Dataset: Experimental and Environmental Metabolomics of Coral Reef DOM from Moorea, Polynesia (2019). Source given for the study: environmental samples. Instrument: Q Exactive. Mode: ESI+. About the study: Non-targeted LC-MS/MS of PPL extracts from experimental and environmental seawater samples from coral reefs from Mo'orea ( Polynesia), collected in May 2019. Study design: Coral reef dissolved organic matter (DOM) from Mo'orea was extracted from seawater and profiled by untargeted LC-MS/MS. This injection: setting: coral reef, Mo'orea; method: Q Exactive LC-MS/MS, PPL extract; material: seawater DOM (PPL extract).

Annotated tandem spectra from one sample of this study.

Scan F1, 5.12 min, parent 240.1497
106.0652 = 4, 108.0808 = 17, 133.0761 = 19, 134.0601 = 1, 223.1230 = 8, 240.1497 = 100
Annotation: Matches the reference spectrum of Ditolylguanidine. Formula C15H17N3, ion [M+H]+, structure Cc1ccccc1NC(=N)Nc1ccccc1C. Belongs to Benzene and substituted derivatives.
Peak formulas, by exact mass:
m/z 106.0652 C7H8N+ (*Nc1ccccc1C)
m/z 108.0808 C7H10N+ (*Nc1ccccc1C)
m/z 133.0761 C8H9N2+ (*C(=N)Nc1ccccc1C)
m/z 223.1230 C15H15N2+ (loss of NH3)
m/z 240.1497 C15H18N3+ precursor

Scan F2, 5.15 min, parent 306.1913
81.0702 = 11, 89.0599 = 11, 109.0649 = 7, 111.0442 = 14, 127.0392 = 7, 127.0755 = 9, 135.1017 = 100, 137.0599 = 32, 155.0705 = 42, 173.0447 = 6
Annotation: Likely formula C14H24O6 ([M+NH4]+, ion C14H28NO6+). (p = 0.95).
Peak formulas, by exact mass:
m/z 81.0702 C6H9+
m/z 89.0599 C4H9O2+
m/z 109.0649 C7H9O+
m/z 111.0442 C6H7O2+
m/z 127.0392 C6H7O3+
m/z 127.0755 C7H11O2+
m/z 135.1017 C6H15O3+
m/z 137.0599 C8H9O2+
m/z 155.0705 C8H11O3+

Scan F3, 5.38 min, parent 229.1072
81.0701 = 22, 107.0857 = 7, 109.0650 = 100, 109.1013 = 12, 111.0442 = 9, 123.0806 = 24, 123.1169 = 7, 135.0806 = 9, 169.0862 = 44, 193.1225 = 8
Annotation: Likely formula C11H16O5 ([M+H]+, ion C11H17O5+). (p = 0.93).
Peak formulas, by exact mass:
m/z 81.0701 C6H9+
m/z 107.0857 C8H11+
m/z 109.0650 C7H9O+
m/z 109.1013 C8H13+
m/z 111.0442 C6H7O2+
m/z 123.0806 C8H11O+
m/z 123.1169 C9H15+
m/z 135.0806 C9H11O+ (loss of C2H6O4)
m/z 169.0862 C9H13O3+ (loss of C2H4O2)

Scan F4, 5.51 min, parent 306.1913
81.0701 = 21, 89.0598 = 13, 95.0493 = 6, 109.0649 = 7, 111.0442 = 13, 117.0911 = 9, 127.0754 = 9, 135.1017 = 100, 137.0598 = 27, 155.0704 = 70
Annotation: Likely formula C14H24O6 ([M+NH4]+, ion C14H28NO6+). (p = 0.96).
Peak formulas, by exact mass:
m/z 81.0701 C6H9+
m/z 89.0598 C4H9O2+
m/z 95.0493 C6H7O+
m/z 109.0649 C7H9O+
m/z 111.0442 C6H7O2+
m/z 117.0911 C6H13O2+
m/z 127.0754 C7H11O2+
m/z 135.1017 C6H15O3+
m/z 137.0598 C8H9O2+
m/z 155.0704 C8H11O3+

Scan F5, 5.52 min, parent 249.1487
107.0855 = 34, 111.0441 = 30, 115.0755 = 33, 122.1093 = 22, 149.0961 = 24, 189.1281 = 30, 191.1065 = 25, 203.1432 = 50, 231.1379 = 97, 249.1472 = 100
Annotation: Not annotated.

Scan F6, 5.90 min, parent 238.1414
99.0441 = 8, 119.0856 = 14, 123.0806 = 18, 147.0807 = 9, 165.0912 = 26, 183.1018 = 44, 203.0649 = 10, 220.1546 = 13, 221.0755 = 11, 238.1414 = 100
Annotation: Composition C11H21NNaO3+; not identified further. Another ion of the same compound would help confirm this. (p = 0.96).
Peak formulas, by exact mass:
m/z 99.0441 C5H7O2+
m/z 119.0856 C9H11+
m/z 123.0806 C8H11O+
m/z 147.0807 C10H11O+ (loss of CH10NNaO2)
m/z 165.0912 C10H13O2+ (loss of CH8NNaO)
m/z 183.1018 C10H15O3+ (loss of CH6NNa)
m/z 238.1414 C11H21NNaO3+ precursor

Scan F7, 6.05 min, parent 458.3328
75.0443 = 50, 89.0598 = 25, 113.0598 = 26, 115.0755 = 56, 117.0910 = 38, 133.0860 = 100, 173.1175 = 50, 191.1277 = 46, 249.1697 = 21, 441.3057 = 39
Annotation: Likely formula C21H44O9 ([M+NH4]+, ion C21H48NO9+). (p = 0.99).
Peak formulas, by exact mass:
m/z 75.0443 C3H7O2+
m/z 89.0598 C4H9O2+
m/z 113.0598 C6H9O2+
m/z 115.0755 C6H11O2+
m/z 117.0910 C6H13O2+
m/z 133.0860 C6H13O3+
m/z 173.1175 C9H17O3+
m/z 191.1277 C9H19O4+
m/z 249.1697 C12H25O5+
m/z 441.3057 C21H45O9+ (loss of NH3)

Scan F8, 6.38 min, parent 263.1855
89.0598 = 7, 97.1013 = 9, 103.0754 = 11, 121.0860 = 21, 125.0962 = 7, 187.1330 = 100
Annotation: Likely formula C13H26O5 ([M+H]+, ion C13H27O5+). Class: Fatty Acyls. (p = 0.99).
Ranked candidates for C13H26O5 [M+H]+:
COCCOCCOC(=O)CCCCCCCO (in silico), p=17%
something else, p=83%
Peak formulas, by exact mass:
m/z 89.0598 C4H9O2+
m/z 97.1013 C7H13+
m/z 103.0754 C5H11O2+
m/z 121.0860 C5H13O3+
m/z 125.0962 C8H13O+
m/z 187.1330 C10H19O3+ (loss of C3H8O2)

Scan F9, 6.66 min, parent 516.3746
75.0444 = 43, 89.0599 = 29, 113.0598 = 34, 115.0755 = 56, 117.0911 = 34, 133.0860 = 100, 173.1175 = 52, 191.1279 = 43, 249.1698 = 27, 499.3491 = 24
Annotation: Likely formula C24H50O10 ([M+NH4]+, ion C24H54NO10+). (p = 0.93).
Peak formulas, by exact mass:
m/z 75.0444 C3H7O2+
m/z 89.0599 C4H9O2+
m/z 113.0598 C6H9O2+
m/z 115.0755 C6H11O2+
m/z 117.0911 C6H13O2+
m/z 133.0860 C6H13O3+
m/z 173.1175 C9H17O3+
m/z 191.1279 C9H19O4+
m/z 249.1698 C12H25O5+
m/z 499.3491 C24H51O10+ (loss of NH3)

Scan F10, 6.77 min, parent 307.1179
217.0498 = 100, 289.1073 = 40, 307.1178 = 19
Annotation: Likely formula C16H18O6 ([M+H]+, ion C16H19O6+). (p = 0.94).
Peak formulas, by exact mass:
m/z 217.0498 C12H9O4+ (loss of C4H10O2)
m/z 289.1073 C16H17O5+ (loss of H2O)
m/z 307.1178 C16H19O6+ precursor

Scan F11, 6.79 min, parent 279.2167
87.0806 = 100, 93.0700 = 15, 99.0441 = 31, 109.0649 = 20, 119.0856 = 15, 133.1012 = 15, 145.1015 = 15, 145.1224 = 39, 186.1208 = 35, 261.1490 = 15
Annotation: Likely formula C14H30O5 ([M+H]+, ion C14H31O5+). (p = 0.94).
Ranked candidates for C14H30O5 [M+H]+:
CCOCC(C)OCC(C)OCC(C)OCC(C)O, p=12%
2-[2-[2-(2-ethoxypropoxy)propoxy]propoxy]propan-1-ol, CCOC(C)COC(C)COC(C)COC(C)CO, p=10%
something else, p=78%
Peak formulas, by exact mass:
m/z 87.0806 C5H11O+
m/z 93.0700 C7H9+
m/z 99.0441 C5H7O2+
m/z 109.0649 C7H9O+
m/z 119.0856 C9H11+
m/z 133.1012 C10H13+
m/z 145.1015 C11H13+
m/z 145.1224 C8H17O2+

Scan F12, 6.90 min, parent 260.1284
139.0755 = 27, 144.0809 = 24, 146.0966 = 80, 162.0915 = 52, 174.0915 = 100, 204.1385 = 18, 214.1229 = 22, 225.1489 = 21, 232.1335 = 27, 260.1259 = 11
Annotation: Composition C15H18NO3+; not identified further. (p = 1.00).
Peak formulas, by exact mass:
m/z 139.0755 C8H11O2+
m/z 144.0809 C10H10N+
m/z 146.0966 C10H12N+
m/z 162.0915 C10H12NO+ (loss of C5H6O2)
m/z 174.0915 C11H12NO+ (loss of C4H6O2)
m/z 204.1385 C13H18NO+ (loss of C2O2)
m/z 214.1229 C14H16NO+ (loss of CH2O2)
m/z 232.1335 C14H18NO2+ (loss of CO)
m/z 260.1259 C15H18NO3+ precursor
